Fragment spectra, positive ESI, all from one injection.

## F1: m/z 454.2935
85.1013 4 C6H13+
145.1012 7 C11H13+
155.0111 6 C3H8O5P+
173.0205 4 C3H10O6P+
282.2836 16
313.2737 100 C19H37O3+
314.2772 19
-> LPE 16:0, C21H44NO7P, [M+H]+; lysophosphatidylethanolamine by its class-specific fragments. RT = 7.0 min

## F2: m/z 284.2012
130.0654 43 C9H8N+
131.0717 8
143.0535 4
144.0790 4
156.0805 67 C11H10N+
157.0882 100 C11H11N+•
158.0948 13
168.0818 3
170.0963 18 C12H12N+
171.1010 4
182.0981 5
184.0761 13 C12H10NO+
184.1127 3
185.0792 3
186.0919 3
198.0897 8
200.1082 3
201.0524 6
254.1896 3
256.2065 9 C18H26N+
284.2008 69 C19H26NO+ (precursor)
-> Likely formula C19H25NO ([M+H]+, ion C19H26NO+). Estimated probability 0.93. RT = 7.0 min

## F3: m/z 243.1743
79.0554 8
91.0552 65
105.0432 12
105.0690 24 C8H9+
107.0500 11 C7H7O+
115.0540 100 C9H7+
116.0598 28
117.0702 27 C9H9+
119.0852 7 C9H11+
127.0562 6
128.0617 32 C10H8+•
129.0694 32 C10H9+
130.0771 10 C10H10+•
131.0479 9
131.0841 27
132.0886 6
133.0627 7
141.0704 20 C11H9+
142.0775 9
143.0843 13
144.0546 11
145.0651 17 C10H9O+
145.1025 15
153.0698 9
154.0768 8
155.0598 13
155.0864 17
157.1022 9
159.0786 8
159.1174 9 C12H15+
165.0711 6
167.0878 8
169.0984 7
171.0797 9 C12H11O+
173.0962 9 C12H13O+
243.1757 20 C17H23O+ (precursor)
-> The ion is C17H23O+. Another ion of the same compound would help confirm this. Estimated probability 0.98. RT = 7.0 min

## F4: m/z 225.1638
91.0543 17 C7H7+
105.0442 8
105.0707 18 C8H9+
115.0538 76 C9H7+
116.0588 14
117.0705 17 C9H9+
119.0866 9
127.0543 7 C10H7+
128.0621 66 C10H8+•
129.0679 54
130.0725 11
131.0857 16 C10H11+
141.0694 69 C11H9+
142.0752 16
143.0858 23 C11H11+
144.0882 6
145.0998 9
152.0597 26
153.0698 100 C12H9+
154.0754 40
155.0613 23
155.0844 63
156.0917 11
165.0713 14
166.0749 21
167.0861 47 C13H11+
168.0930 25 C13H12+•
169.1006 34 C13H13+
170.1094 8
180.0938 8
181.1016 19 C14H13+
182.1073 8
183.1173 28 C14H15+
184.1240 12 C14H16+•
196.1247 9
225.1629 27 C17H21+ (precursor)
-> The ion is C17H21+. Estimated probability 1.00. RT = 7.0 min

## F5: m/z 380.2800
81.0727 14
93.0712 10
95.0865 9
105.0692 34 C8H9+
107.0852 28 C8H11+
119.0850 57 C9H11+
120.0851 10
121.1022 9
125.0950 7 C8H13O+
133.1004 26 C10H13+
135.1148 19
145.1036 6
161.1322 100 C12H17+
162.1353 9
163.1136 6
175.1459 5
201.1638 13 C15H21+
219.1710 11
-> The ion is C22H38NO4+. Estimated probability 1.00. RT = 7.1 min

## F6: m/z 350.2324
93.0667 5
105.0689 7 C8H9+
107.0846 7 C8H11+
119.0846 6 C9H11+
131.0850 14 C10H11+
145.1013 16 C11H13+
157.1022 8
159.1169 100 C12H15+
160.1202 17
177.0935 13
187.1481 26 C14H19+
215.1440 7 C15H19O+
233.1503 12
-> Likely formula C20H28O4 ([M+NH4]+, ion C20H32NO4+). Likely class: Prenol lipids. Estimated probability 0.97. RT = 7.2 min

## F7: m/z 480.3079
81.0708 4
95.0854 4
109.1004 3
127.0156 6 C2H8O4P+
148.9955 16
155.0089 4
183.0430 6 C12H7O2+
263.2373 5 C18H31O+
337.2741 100 C21H37O3+
338.2769 23
339.2794 4
-> Likely formula C23H43O7P ([M+NH4]+, ion C23H47NO7P+). Likely class: Glycerophospholipids. Estimated probability 0.97. RT = 7.4 min.
Candidates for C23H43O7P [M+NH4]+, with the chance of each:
  CCCCCC=CCC=CCCCCCCCC(=O)OCC(O)COP(=O)(O)OCC (0.45)
  CCCCCC=CCC=CCCCCCCCC(=O)OCC(O)COP(=O)(OC)OC (in silico) (0.06)
  other (0.49)

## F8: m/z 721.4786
97.1036 4
107.0841 4
109.1026 5
119.0822 4
121.1003 5 C9H13+
135.1192 4
138.1338 4
148.9971 100 C2H7NaO4P+
167.0043 4
183.0421 6
337.2672 5
365.1098 5
443.2674 5 C25H41NaO3P+
465.2360 6 C23H39NaO6P+
467.2456 6
573.4937 13
574.5007 5
575.5055 41 C37H67O4+
576.5064 16
577.5151 9
595.4725 35
596.4727 17
597.4857 31 C37H66NaO4+
598.4904 12
599.5072 19
600.5054 5
721.4798 31 C39H71NaO8P+ (precursor)
-> Likely formula C39H71O8P ([M+Na]+, ion C39H71NaO8P+). Likely class: Glycerophospholipids. Estimated probability 0.94. RT = 9.0 min.
Candidates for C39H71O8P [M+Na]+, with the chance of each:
  CCC=CCC=CCC=CCCCCCCCC(=O)OC(COC(=O)CCCCCCCCCCCCCCC)COP(=O)(O)OCC (0.30)
  CCC=CCC=CCC=CCCCCCCCC(=O)OCC(COP(=O)(O)OCC)OC(=O)CCCCCCCCCCCCCCC (in silico) (0.06)
  CCCCC=CCCCCCCCC(=O)OCC(COP(=O)(O)OCC)OC(=O)CCCCCCCCCC=CCC=CCCCCC (0.05)
  other (0.59)

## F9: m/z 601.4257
119.0844 8 C9H11+
121.1018 14 C9H13+
123.0802 7 C8H11O+
133.1008 14 C10H13+
135.1173 7 C10H15+
137.0937 7
145.1013 12 C11H13+
147.0815 13
151.0751 11 C9H11O2+
157.1010 10 C12H13+
159.1182 13
165.0916 55 C10H13O2+
166.0954 11
171.1182 6
175.1461 12
181.1210 7
183.1173 7 C14H15+
195.1156 7 C15H15+
203.1439 27 C14H19O+
204.1476 7
207.1362 9
209.1343 6
210.1402 6
221.1537 100 C14H21O2+
222.1566 13
223.1518 7
247.1658 5
287.1988 13 C19H27O2+
299.1974 6
325.2151 5 C22H29O2+
340.2404 8
352.2432 9
367.2647 9 C25H35O2+
520.3610 8
583.4138 8 C40H55O3+
601.4237 15 C40H57O4+ (precursor)
-> The ion is C40H57O4+. Likely class: Prenol lipids. Estimated probability 1.00. RT = 9.1 min

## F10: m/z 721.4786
95.0849 6 C7H11+
121.1002 3
133.0991 6
135.1151 4
148.9970 100 C2H7NaO4P+
151.1472 3
167.0082 5 C2H9NaO5P+
239.2353 7 C16H31O+
263.2322 3
365.1016 4
443.2580 5 C23H40O6P+
461.2581 3
465.2389 5 C23H39NaO6P+
467.2554 5
468.2580 3
573.4918 15
574.4906 6
575.5029 41
576.5062 13
577.5220 9 C37H69O4+
578.5124 5
595.4710 39
596.4780 11
597.4866 31 C37H66NaO4+
598.4849 11
599.5032 20 C37H68NaO4+
600.5051 4
719.4637 3
721.4802 36 C39H71NaO8P+ (precursor)
-> CCC=CCC=CCC=CCCCCCCCC(=O)OC(COC(=O)CCCCCCCCCCCCCCC)COP(=O)(O)OCC or a close isomer (C39H71O8P, [M+Na]+). Likely class: Glycerophospholipids. Estimated probability 0.92. RT = 9.5 min.
Candidates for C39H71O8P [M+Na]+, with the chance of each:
  CCC=CCC=CCC=CCCCCCCCC(=O)OC(COC(=O)CCCCCCCCCCCCCCC)COP(=O)(O)OCC (0.44)
  CCCC=CCC=CCCCCCCCC(=O)OC(COC(=O)CCCCCCCC=CCCCCCCCC)COP(=O)(O)OCC (0.04)
  CCC=CCC=CCC=CCCCCCCCCCC(=O)OC(COC(=O)CCCCCCCCCCCCC)COP(=O)(O)OCC (0.03)
  other (0.49)

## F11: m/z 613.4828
81.0701 5 C6H9+
93.0698 4 C7H9+
95.0855 8 C7H11+
107.0854 5 C8H11+
109.1006 9 C8H13+
119.0857 5 C9H11+
121.1009 8 C9H13+
123.1162 7 C9H15+
131.0851 5 C10H11+
133.1012 10 C10H13+
135.1160 11 C10H15+
137.1329 4 C10H17+
145.1005 7 C11H13+
147.1168 12 C11H15+
149.1324 9 C11H17+
159.1160 7 C12H15+
161.1315 9 C12H17+
163.1474 6 C12H19+
173.1322 7 C13H17+
175.1482 5 C13H19+
187.1482 5 C14H19+
189.1640 4 C14H21+
243.2106 4 C18H27+
259.2052 12 C18H27O+
261.2220 21 C18H29O+
262.2230 4
333.2422 9 C21H33O3+
335.2580 45 C21H35O3+
336.2602 10
337.2737 13 C21H37O3+
503.3732 4 C31H51O5+
521.4341 7 C36H57O2+
539.4474 6 C36H59O3+
595.4712 13 C39H63O4+
596.4763 7 C39H64O4+•
613.4828 100 C39H65O5+ (precursor)
-> The ion is C39H65O5+. Likely class: Glycerolipids. Estimated probability 1.00. RT = 9.6 min

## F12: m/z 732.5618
245.2253 5 C18H29+
262.2530 29 C18H32N+
263.2419 9
272.2585 9 C16H34NO2+
280.2636 42 C18H34NO+
281.2665 8
298.2739 25 C18H36NO2+
299.2773 4
314.2707 3
316.2837 6 C18H38NO3+
516.4781 4
534.4884 21 C34H64NO3+
535.4930 8
552.4993 100 C34H66NO4+
553.5022 39
554.5071 8
570.5098 47 C34H68NO5+
571.5130 19
572.5178 3
-> Likely formula C40H77NO10 ([M+H]+, ion C40H78NO10+). Estimated probability 0.99. RT = 9.6 min

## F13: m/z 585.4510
95.0863 8 C7H11+
105.0669 6
107.0849 8 C8H11+
109.1008 9 C8H13+
119.0856 8 C9H11+
121.0998 13
123.1156 8
131.0849 6 C10H11+
133.0991 9
135.1150 14
145.0978 7
147.1156 7
149.1325 8 C11H17+
157.0987 5
159.1156 6
161.1329 10 C12H17+
163.1113 6 C11H15O+
171.1157 6 C13H15+
173.1314 11 C13H17+
175.1470 6 C13H19+
187.1462 7
215.1796 11 C16H23+
231.1723 8
233.1888 6 C16H25O+
259.2037 6
261.2197 12 C18H29O+
307.2276 26 C19H31O3+
309.2429 7 C19H33O3+
335.2572 31 C21H35O3+
336.2611 7
493.4053 10 C34H53O2+
511.4077 5
558.0136 6
567.4421 19 C37H59O4+
568.4418 10
585.4507 100 C37H61O5+ (precursor)
-> Best ion formula, uncertain: C37H61O5+. RT = 9.7 min

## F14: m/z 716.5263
95.0855 9 C7H11+
123.1174 7 C9H15+
137.1333 8 C10H17+
148.9973 30
183.0420 8 C5H12O5P+
239.2370 12 C16H31O+
245.2264 6 C18H29+
261.2209 6 C18H29O+
262.2566 10
263.2362 10 C18H31O+
280.2649 14 C18H34NO+
281.2697 6
298.2729 25 C18H36NO2+
299.2840 10
306.2780 5 C20H36NO+
313.2725 17 C19H37O3+
316.2819 7
337.2747 8 C21H37O3+
518.4935 14 C34H64NO2+
536.5043 63 C34H66NO3+
537.5060 35
554.5165 30 C34H68NO4+
555.5145 12 C38H67O2+
556.5196 7
573.4893 59 C37H65O4+
574.4968 21 C33H69NO4P+
575.5019 100 C37H67O4+
576.5059 46
577.5090 14
595.4714 33 C32H68O7P+
599.5025 5
-> Fragments are those of a phosphatidylethanolamine. Mass fits PE 34:2, C39H74NO8P, as [M+H]+. RT = 9.8 min

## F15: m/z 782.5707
146.9814 12 C2H5NaO4P+
184.0732 100
185.0762 4
599.5026 10
723.4915 6 C39H73NaO8P+
724.4987 3
782.5675 12 C42H82NNaO8P+ (precursor)
-> The ion is C42H82NNaO8P+. Likely class: Glycerophospholipids. Estimated probability 0.97. RT = 9.8 min

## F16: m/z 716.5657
60.0468 3
148.9969 7
239.2382 5 C16H31O+
256.2640 12 C16H34NO+
262.2532 22 C18H32N+
263.2383 5 C18H31O+
280.2632 33 C18H34NO+
281.2655 7
298.2745 33 C18H36NO2+
299.2751 6
316.2840 21 C18H38NO3+
317.2907 4
518.4926 13 C34H64NO2+
519.4986 6
536.5040 100 C34H66NO3+
537.5084 43
538.5079 6
554.5154 59 C34H68NO4+
555.5192 23
556.5200 5
573.4860 14 C37H65O4+
574.4902 5
575.5046 23 C37H67O4+
576.5073 9
577.5126 3
-> Likely formula C40H77NO9 ([M+H]+, ion C40H78NO9+). Estimated probability 0.98. RT = 9.8 min

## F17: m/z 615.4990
81.0704 7 C6H9+
95.0858 8 C7H11+
109.1004 8 C8H13+
119.0855 4 C9H11+
121.1010 10 C9H13+
123.1173 4 C9H15+
133.1004 7 C10H13+
135.1160 9 C10H15+
137.1319 5 C10H17+
145.1010 5 C11H13+
147.1166 7 C11H15+
149.1320 9 C11H17+
159.1167 4 C12H15+
161.1328 6 C12H17+
163.1483 7 C12H19+
173.1325 6 C13H17+
175.1479 5 C13H19+
177.1635 3 C13H21+
233.2274 4 C17H29+
243.2105 4 C18H27+
245.2270 4 C18H29+
259.2044 6 C18H27O+
261.2215 18 C18H29O+
262.2237 4
263.2355 5 C18H31O+
333.2418 4 C21H33O3+
335.2582 33 C21H35O3+
336.2632 8
337.2736 39 C21H37O3+
338.2785 7
339.2886 7 C21H39O3+
523.4528 7 C36H59O2+
541.4621 8 C36H61O3+
597.4874 20 C39H65O4+
598.4919 9
615.4982 100 C39H67O5+ (precursor)
-> The ion is C39H67O5+. Estimated probability 1.00. RT = 9.9 min

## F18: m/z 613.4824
95.0857 6 C7H11+
105.0694 4 C8H9+
107.0849 5 C8H11+
109.1013 10 C8H13+
119.0846 3 C9H11+
121.1005 10 C9H13+
123.1160 4 C9H15+
131.0851 5 C10H11+
133.1015 6 C10H13+
135.1164 8 C10H15+
137.1331 4 C10H17+
145.1012 5 C11H13+
147.1167 8 C11H15+
149.1318 7 C11H17+
159.1170 7 C12H15+
161.1325 8 C12H17+
163.1503 3
173.1322 6 C13H17+
175.1483 5 C13H19+
241.1974 4
243.2106 4 C18H27+
259.2061 11 C18H27O+
261.2209 18 C18H29O+
262.2244 3
263.2365 3 C18H31O+
333.2437 7 C21H33O3+
335.2583 37 C21H35O3+
336.2609 12
337.2744 17 C21H37O3+
489.3606 3
503.3791 4
521.4348 5 C36H57O2+
539.4440 7 C36H59O3+
595.4721 18 C39H63O4+
596.4750 7
613.4828 100 C39H65O5+ (precursor)
-> The ion is C39H65O5+. Likely class: Glycerolipids. Estimated probability 1.00. RT = 10.1 min

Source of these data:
Source given for the study: food metagenome
MS platform: maXis
Preparation in this study: Standard ethanol extraction; C18 reversed-phase UHPLC; Bruker maXis Impact QTOF, positive polarity LC-MS/MS.
Method: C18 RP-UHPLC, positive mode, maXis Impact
Extract: ethanol
Material: purple carrot
Study: GFOP - Food - Plate20 fruit/veg
Repository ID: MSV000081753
